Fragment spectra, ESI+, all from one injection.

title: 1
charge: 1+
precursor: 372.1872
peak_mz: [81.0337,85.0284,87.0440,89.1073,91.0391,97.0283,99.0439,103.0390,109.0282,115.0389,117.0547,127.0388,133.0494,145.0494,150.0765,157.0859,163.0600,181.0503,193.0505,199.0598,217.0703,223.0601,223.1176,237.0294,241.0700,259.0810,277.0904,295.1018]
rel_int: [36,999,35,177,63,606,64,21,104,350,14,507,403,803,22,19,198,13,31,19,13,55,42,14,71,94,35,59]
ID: C14H30NO10+; most likely C14H26O10 as [M+NH4]+. No structure assigned. Likely class: Organooxygen compounds. Estimated probability 0.94. Retention 33 s.
Candidates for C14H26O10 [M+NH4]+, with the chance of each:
- 0.17 CCCOC1OC(COC2OCC(O)C(O)C2O)C(O)C(O)C1O
- 0.04 CC(C)OC1OC(COC2OCC(O)C(O)C2O)C(O)C(O)C1O
- 0.03 CC(C)OC1OC(COC2OCC(O)(CO)C2O)C(O)C(O)C1O
- 0.76 none of these
Fragment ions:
- 85.0284 = C4H5O2+
- 91.0391 = C3H7O3+
- 97.0283 = C5H5O2+
- 99.0439 = C5H7O2+
- 109.0282 = C6H5O2+
- 115.0389 = C5H7O3+
- 127.0388 = C6H7O3+
- 133.0494 = C5H9O4+
- 145.0494 = C6H9O4+
- 163.0600 = C6H11O5+
- 223.1176 = C9H19O6+
- 241.0700 = C11H13O6+
- 259.0810 = C11H15O7+
- 295.1018 = C11H19O9+

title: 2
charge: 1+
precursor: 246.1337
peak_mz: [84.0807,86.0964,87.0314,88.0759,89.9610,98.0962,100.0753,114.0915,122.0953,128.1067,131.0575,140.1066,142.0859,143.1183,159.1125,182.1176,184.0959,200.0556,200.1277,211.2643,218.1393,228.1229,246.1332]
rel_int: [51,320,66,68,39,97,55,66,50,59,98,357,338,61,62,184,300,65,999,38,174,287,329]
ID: The ion is C11H20NO5+. Likely class: Carboxylic acids and derivatives. Estimated probability 0.99. Retention 32 s.
Fragment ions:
- 84.0807 = C5H10N+
- 86.0964 = C5H12N+
- 88.0759 = C4H10NO+
- 98.0962 = C6H12N+
- 100.0753 = C5H10NO+
- 114.0915 = C6H12NO+
- 122.0953 = C8H12N+
- 128.1067 = C7H14NO+
- 140.1066 = C8H14NO+
- 142.0859 = C7H12NO2+
- 182.1176 = C10H16NO2+
- 184.0959 = C9H14NO3+
- 200.1277 = C10H18NO3+
- 218.1393 = C10H20NO4+
- 228.1229 = C11H18NO4+
- 246.1332 = precursor

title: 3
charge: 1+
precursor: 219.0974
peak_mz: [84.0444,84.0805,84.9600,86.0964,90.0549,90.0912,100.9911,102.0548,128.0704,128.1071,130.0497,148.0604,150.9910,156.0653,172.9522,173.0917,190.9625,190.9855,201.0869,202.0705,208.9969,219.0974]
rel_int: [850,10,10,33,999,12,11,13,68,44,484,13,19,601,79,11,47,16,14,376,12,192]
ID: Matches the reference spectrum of Gamma-Glutamylalanine. Formula C8H14N2O5, ion [M+H]+, structure CC(NC(=O)CCC(N)C(=O)O)C(=O)O. Class: Carboxylic acids and derivatives. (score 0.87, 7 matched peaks). Retention 31 s.
Fragment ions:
- 84.0444 = C4H6NO+
- 90.0549 = C3H8NO2+
- 102.0548 = C4H8NO2+ from *CCC(N)C(=O)O
- 128.0704 = C6H10NO2+
- 130.0497 = C5H8NO3+
- 156.0653 = C7H10NO3+
- 173.0917 = C7H13N2O3+
- 201.0869 = C8H13N2O4+
- 202.0705 = C8H12NO5+
- 219.0974 = precursor

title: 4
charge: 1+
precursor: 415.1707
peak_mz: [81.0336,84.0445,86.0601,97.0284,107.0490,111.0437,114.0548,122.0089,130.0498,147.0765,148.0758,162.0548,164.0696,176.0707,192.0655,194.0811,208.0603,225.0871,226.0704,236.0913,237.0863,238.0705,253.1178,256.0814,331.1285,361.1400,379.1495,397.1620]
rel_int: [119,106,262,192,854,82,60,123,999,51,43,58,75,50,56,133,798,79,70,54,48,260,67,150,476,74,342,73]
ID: C18H27N2O9+; most likely C18H26N2O9 as [M+H]+. No structure assigned. Likely class: Carboxylic acids and derivatives. Estimated probability 0.96. Retention 33 s.
Fragment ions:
- 81.0336 = C5H5O+
- 84.0445 = C4H6NO+
- 86.0601 = C4H8NO+
- 97.0284 = C5H5O2+
- 107.0490 = C7H7O+
- 111.0437 = C6H7O2+
- 114.0548 = C5H8NO2+
- 122.0089 = C2H4NO5+
- 130.0498 = C5H8NO3+
- 147.0765 = C5H11N2O3+
- 148.0758 = C9H10NO+
- 162.0548 = C9H8NO2+
- 164.0696 = C9H10NO2+
- 176.0707 = C10H10NO2+
- 192.0655 = C10H10NO3+
- 194.0811 = C10H12NO3+
- 208.0603 = C10H10NO4+
- 225.0871 = C10H13N2O4+
- 226.0704 = C10H12NO5+
- 236.0913 = C12H14NO4+
- 237.0863 = C11H13N2O4+
- 238.0705 = C11H12NO5+
- 253.1178 = C12H17N2O4+
- 256.0814 = C11H14NO6+
- 331.1285 = C17H19N2O5+
- 361.1400 = C18H21N2O6+
- 379.1495 = C18H23N2O7+

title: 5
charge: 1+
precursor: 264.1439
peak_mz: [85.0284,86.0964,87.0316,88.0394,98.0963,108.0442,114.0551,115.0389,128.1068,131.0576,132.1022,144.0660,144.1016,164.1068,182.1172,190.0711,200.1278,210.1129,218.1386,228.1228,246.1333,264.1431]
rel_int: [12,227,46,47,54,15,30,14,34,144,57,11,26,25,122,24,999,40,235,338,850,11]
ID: Level 3: related to the [M+H]+ ion of a known compound, CC(C)CC(NC(C=O)C(O)C(O)C(O)CO)C(=O)O, with -CH2O (-30.0106 Da). Likely C11H21NO6, observed as [M+H]+. Treat the relationship as a lead only. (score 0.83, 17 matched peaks). Retention 31 s.
Fragment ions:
- 85.0284 = C4H5O2+
- 86.0964 = C5H12N+
- 88.0394 = C3H6NO2+
- 98.0963 = C6H12N+
- 114.0551 = C5H8NO2+
- 128.1068 = C7H14NO+
- 132.1022 = C6H14NO2+
- 144.0660 = C6H10NO3+
- 144.1016 = C7H14NO2+
- 164.1068 = C10H14NO+
- 182.1172 = C10H16NO2+
- 190.0711 = C7H12NO5+
- 200.1278 = C10H18NO3+
- 210.1129 = C11H16NO3+
- 218.1386 = C10H20NO4+
- 228.1228 = C11H18NO4+
- 246.1333 = C11H20NO5+
- 264.1431 = precursor

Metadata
Species: Cucumis melo
MS platform: Q Exactive
Preparation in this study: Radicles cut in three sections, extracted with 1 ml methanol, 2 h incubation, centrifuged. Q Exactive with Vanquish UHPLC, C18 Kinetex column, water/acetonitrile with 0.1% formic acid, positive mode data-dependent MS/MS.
Study design: Melon seeds were treated with Bacillus subtilis NCIB 3610 wild type or mutants in extracellular matrix components, and metabolites of 5-day radicles were profiled. The study asks how matrix components change the metabolism of the plant root, compared with untreated seeds.
This injection: extract: methanol; treatment: Bacillus subtilis tasA mutant; time: 5 days after seed treatment; material: radicle section (root); root section: mitad
Data set: Roots metabolome analysis bacteria
